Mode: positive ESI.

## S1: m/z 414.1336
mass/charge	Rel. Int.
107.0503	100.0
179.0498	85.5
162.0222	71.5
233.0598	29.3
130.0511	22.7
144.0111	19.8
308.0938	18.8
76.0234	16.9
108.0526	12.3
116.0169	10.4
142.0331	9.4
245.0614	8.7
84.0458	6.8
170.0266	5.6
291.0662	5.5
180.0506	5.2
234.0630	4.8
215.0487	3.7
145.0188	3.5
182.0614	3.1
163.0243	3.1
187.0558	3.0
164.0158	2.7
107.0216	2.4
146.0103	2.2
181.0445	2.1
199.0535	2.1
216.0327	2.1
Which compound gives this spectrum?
[M+H]+ of C17H23N3O7S; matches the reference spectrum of C(C=CC=C)=CC(=O)NC(CCC(=O)NC(CS)C(=O)NCC(=O)O)C(=O)O. Alternative with the same formula: O=C(O)CNC(=O)C(CS)NC(=O)CCC(NCc1ccccc1O)C(=O)O. Retention time: 1.7 min.
Fragment ions: 308.0938 C10H18N3O6S+ (loss of C7H6O); 291.0662 C10H15N2O6S+ (loss of C7H9NO); 245.0614 C9H13N2O4S+ (loss of C8H11NO3); 142.0331 C6H8NOS+; 130.0511 C5H8NO3+; 116.0169 C4H6NOS+; 107.0503 C7H7O+; 84.0458 C4H6NO+

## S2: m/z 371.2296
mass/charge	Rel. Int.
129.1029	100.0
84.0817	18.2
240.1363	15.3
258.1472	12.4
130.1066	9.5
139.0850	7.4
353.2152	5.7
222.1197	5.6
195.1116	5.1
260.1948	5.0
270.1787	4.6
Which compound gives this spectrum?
The ion is C17H31N4O5+. Retention time: 2.0 min.
Fragment ions: 258.1472 C11H20N3O4+ (loss of C6H11NO); 240.1363 C11H18N3O3+ (loss of C6H13NO2); 129.1029 C6H13N2O+; 84.0817 C5H10N+
Possible structures (probability): 0.06 Glu-Lys-Leu, CC(C)CC(NC(=O)C(CCCCN)NC(=O)C(N)CCC(=O)O)C(=O)O as [M+H-H2O]+; 0.04 CC(C)CC(NC(=O)C(CCCCN)NC(=O)C1CCC(=O)N1)C(=O)O as [M+H]+ (in silico); 0.04 Glu-Lys-Ile, CCC(C)C(NC(=O)C(CCCCN)NC(=O)C(N)CCC(=O)O)C(=O)O as [M+H-H2O]+; 0.86 other

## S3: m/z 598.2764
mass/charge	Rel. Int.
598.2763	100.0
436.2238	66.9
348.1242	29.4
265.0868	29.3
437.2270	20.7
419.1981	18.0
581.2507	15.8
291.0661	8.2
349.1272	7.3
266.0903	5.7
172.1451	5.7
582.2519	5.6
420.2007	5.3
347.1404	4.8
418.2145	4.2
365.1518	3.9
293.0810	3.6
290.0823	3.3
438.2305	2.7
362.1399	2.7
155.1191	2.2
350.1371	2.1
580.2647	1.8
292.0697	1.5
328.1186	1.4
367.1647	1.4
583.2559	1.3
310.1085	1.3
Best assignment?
Likely formula C31H39N3O9 ([M+H]+, ion C31H40N3O9+). Retention time: 2.9 min.
Fragment ions: 598.2763 precursor; 581.2507 C31H37N2O9+ (loss of NH3); 436.2238 C25H30N3O4+ (loss of C6H10O5); 419.1981 C25H27N2O4+ (loss of C6H13NO5); 418.2145 C25H28N3O3+ (loss of C6H12O6); 365.1518 C21H21N2O4+; 362.1399 C22H20NO4+; 348.1242 C21H18NO4+; 347.1404 C21H19N2O3+; 291.0661 C18H11O4+; 290.0823 C18H12NO3+; 265.0868 C17H13O3+; 172.1451 C8H18N3O+
Possible structures for C31H39N3O9 [M+H]+ (probability): 0.46 O=C1C=Cc2ccc(OC3OC(CO)C(O)C(O)C3O)c(c2)Oc2ccc(cc2)C=CC(=O)NCCCNCCCCN1; 0.06 O=C1C=Cc2ccc(cc2)Oc2cc(ccc2OC2OC(CO)C(O)C(O)C2O)C=CC(=O)NCCCNCCCCN1 (in silico); 0.48 other

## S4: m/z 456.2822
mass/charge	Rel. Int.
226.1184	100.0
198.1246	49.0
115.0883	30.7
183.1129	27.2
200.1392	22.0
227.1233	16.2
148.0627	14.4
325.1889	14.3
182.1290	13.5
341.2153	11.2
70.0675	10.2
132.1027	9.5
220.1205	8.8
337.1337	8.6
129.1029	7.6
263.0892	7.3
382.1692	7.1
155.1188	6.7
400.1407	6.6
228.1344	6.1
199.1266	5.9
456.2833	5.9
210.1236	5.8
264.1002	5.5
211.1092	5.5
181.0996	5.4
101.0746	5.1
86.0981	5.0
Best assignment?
Likely formula C21H37N5O6 ([M+H]+, ion C21H38N5O6+). Retention time: 3.3 min.
Fragment ions: 456.2833 precursor; 325.1889 C15H25N4O4+ (loss of C6H13NO2); 228.1344 C10H18N3O3+; 211.1092 C10H15N2O3+; 210.1236 C10H16N3O2+; 198.1246 C9H16N3O2+; 183.1129 C9H15N2O2+; 182.1290 C9H16N3O+; 155.1188 C8H15N2O+; 148.0627 C6H6N5+; 132.1027 C6H14NO2+; 129.1029 C6H13N2O+
Possible structures for C21H37N5O6 [M+H]+ (probability): 0.08 CC(C)CC(NC(=O)C(NC(=O)C(CCC(N)=O)NC(=O)C1CCCN1)C(C)C)C(=O)O (in silico); 0.07 CCC(C)C(NC(=O)C(NC(=O)C(CCC(N)=O)NC(=O)C1CCCN1)C(C)C)C(=O)O (in silico); 0.85 other

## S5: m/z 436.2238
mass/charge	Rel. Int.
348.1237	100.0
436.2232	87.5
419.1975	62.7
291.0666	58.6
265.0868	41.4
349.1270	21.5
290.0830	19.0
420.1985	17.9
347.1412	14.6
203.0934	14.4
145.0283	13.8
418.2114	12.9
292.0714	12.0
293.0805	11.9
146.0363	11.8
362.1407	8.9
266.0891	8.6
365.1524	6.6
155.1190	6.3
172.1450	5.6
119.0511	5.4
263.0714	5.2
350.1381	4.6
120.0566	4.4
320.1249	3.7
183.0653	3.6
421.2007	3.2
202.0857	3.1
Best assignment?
Likely formula C25H29N3O4 ([M+H]+, ion C25H30N3O4+). Retention time: 3.6 min.
Fragment ions: 436.2232 precursor; 419.1975 C25H27N2O4+ (loss of NH3); 365.1524 C21H21N2O4+ (loss of C4H9N); 362.1407 C22H20NO4+ (loss of C3H10N2); 348.1237 C21H18NO4+ (loss of C4H12N2); 347.1412 C21H19N2O3+ (loss of C4H11NO); 293.0805 C16H11N3O3+•; 291.0666 C18H11O4+ (loss of C7H19N3); 290.0830 C18H12NO3+ (loss of C7H18N2O); 265.0868 C17H13O3+ (loss of C8H17N3O); 263.0714 C17H11O3+ (loss of C8H19N3O); 172.1450 C8H18N3O+; 155.1190 C8H15N2O+; 146.0363 C7H4N3O+; 120.0566 C6H6N3+
Possible structures for C25H29N3O4 [M+H]+ (probability): 0.28 Cadabicine, O=C1C=Cc2ccc(O)c(c2)Oc2ccc(cc2)C=CC(=O)NCCCNCCCCN1; 0.08 O=C1C=Cc2ccc(cc2)Oc2cc(ccc2O)C=CC(=O)NCCCNCCCCN1 (in silico); 0.64 other

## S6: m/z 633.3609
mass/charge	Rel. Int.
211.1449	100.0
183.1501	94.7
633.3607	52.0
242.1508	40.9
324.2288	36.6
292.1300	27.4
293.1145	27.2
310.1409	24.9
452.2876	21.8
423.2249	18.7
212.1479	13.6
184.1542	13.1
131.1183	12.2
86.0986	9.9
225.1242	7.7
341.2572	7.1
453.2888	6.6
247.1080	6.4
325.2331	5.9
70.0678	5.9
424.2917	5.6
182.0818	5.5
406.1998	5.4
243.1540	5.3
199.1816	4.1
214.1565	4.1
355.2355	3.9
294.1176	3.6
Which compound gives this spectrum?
Likely formula C31H48N6O8 ([M+H]+, ion C31H49N6O8+). Retention time: 3.8 min.
Fragment ions: 633.3607 precursor; 452.2876 C22H38N5O5+ (loss of C9H11NO3); 423.2249 C20H31N4O6+; 406.1998 C20H28N3O6+; 341.2572 C17H33N4O3+; 310.1409 C14H20N3O5+; 292.1300 C14H18N3O4+; 242.1508 C11H20N3O3+; 225.1242 C11H17N2O3+; 214.1565 C10H20N3O2+; 211.1449 C11H19N2O2+; 199.1816 C11H23N2O+; 183.1501 C10H19N2O+; 182.0818 C9H12NO3+; 131.1183 C6H15N2O+

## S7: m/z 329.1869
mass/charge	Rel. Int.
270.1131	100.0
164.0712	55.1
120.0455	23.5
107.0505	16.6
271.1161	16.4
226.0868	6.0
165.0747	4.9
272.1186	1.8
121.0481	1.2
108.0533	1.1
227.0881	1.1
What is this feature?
Likely formula C19H25N2O3 ([M]+, ion C19H25N2O3+). Retention time: 3.9 min.
Fragment ions: 270.1131 C16H16NO3+ (loss of C3H9N); 226.0868 C14H12NO2+ (loss of C5H13NO); 164.0712 C9H10NO2+ (loss of C10H15NO); 120.0455 C7H6NO+; 107.0505 C7H7O+
Possible structures for C19H25N2O3 [M]+ (probability): 0.21 C[N+](C)(C)CCOC(=O)c1ccc(NCc2ccccc2O)cc1 (in silico); 0.79 other

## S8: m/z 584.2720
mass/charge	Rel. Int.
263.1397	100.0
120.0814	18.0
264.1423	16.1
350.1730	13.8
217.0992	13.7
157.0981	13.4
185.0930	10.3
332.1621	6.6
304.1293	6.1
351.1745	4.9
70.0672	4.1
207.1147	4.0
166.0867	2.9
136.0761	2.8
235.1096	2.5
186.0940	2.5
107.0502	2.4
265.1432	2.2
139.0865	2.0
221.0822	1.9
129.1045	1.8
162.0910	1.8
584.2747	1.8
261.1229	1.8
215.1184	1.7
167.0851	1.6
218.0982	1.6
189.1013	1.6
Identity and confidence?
Likely formula C29H37N5O8 ([M+H]+, ion C29H38N5O8+). Likely class: Polypeptides. Retention time: 4.0 min.
Fragment ions: 584.2747 precursor; 350.1730 C17H24N3O5+; 332.1621 C17H22N3O4+; 304.1293 C15H18N3O4+; 263.1397 C14H19N2O3+; 217.0992 C12H13N2O2+; 207.1147 C11H15N2O2+; 185.0930 C8H13N2O3+; 157.0981 C7H13N2O2+; 120.0814 C8H10N+
Possible structures for C29H37N5O8 [M+H]+ (probability): 0.18 NC(Cc1ccccc1)C(=O)NC(CO)C(=O)NC(CO)C(=O)N1CCCC1C(=O)NC(Cc1ccccc1)C(=O)O (in silico); 0.03 NC(CO)C(=O)NC(Cc1ccccc1)C(=O)NC(CO)C(=O)N1CCCC1C(=O)NC(Cc1ccccc1)C(=O)O (in silico); 0.79 other

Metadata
Source given for the study: food metagenome
Mass spectrometer: maXis
Extract: ethanol-water
Material: food
Method: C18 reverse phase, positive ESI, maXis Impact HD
Study: GFOP - Food - Plate1-26;28
Keywords: Food, Global FoodOmics, GFOP, Beverage
